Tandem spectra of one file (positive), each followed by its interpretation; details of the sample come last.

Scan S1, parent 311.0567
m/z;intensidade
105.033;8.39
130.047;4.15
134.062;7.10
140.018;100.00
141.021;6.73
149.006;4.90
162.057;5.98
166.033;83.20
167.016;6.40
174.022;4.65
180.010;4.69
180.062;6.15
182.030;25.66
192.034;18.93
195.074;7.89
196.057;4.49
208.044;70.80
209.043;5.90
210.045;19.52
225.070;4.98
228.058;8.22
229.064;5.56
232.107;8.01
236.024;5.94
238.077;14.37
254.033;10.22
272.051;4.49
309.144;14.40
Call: Unassigned. RT 1.5 min.

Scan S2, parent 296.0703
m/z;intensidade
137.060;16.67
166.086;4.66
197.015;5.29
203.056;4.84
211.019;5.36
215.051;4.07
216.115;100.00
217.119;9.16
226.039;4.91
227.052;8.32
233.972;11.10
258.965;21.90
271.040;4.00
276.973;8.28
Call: No annotation. RT 2.3 min.

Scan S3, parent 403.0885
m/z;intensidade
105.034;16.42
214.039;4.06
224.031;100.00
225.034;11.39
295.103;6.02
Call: No confident match or formula. RT 1.5 min.

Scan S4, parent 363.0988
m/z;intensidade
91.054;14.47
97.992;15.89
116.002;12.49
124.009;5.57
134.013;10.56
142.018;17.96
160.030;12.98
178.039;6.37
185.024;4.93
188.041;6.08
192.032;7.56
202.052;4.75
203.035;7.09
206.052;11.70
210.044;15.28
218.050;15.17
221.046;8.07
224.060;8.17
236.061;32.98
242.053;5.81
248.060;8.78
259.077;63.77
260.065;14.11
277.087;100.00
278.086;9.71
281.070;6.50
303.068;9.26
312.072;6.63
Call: Not annotated. RT 1.7 min.

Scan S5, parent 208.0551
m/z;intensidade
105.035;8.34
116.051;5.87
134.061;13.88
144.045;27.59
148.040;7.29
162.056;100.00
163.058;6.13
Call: Unknown. RT 1.6 min.

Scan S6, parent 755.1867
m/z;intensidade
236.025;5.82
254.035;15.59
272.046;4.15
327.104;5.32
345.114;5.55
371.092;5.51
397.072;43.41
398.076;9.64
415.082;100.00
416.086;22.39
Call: Not annotated. RT 1.6 min.

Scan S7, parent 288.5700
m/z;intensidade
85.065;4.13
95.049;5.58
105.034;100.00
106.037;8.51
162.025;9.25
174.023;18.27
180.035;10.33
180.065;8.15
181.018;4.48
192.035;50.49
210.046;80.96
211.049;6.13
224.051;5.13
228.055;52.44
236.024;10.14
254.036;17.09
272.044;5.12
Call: Unassigned. RT 1.5 min.

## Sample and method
Species: Homo sapiens
Mass spectrometer: impact
Study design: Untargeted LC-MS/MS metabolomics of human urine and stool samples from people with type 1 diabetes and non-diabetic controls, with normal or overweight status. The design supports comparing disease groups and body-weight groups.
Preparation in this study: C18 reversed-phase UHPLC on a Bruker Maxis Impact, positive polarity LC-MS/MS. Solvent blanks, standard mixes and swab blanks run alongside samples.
Clinical group: type 1 diabetes
Material: Urine
Method: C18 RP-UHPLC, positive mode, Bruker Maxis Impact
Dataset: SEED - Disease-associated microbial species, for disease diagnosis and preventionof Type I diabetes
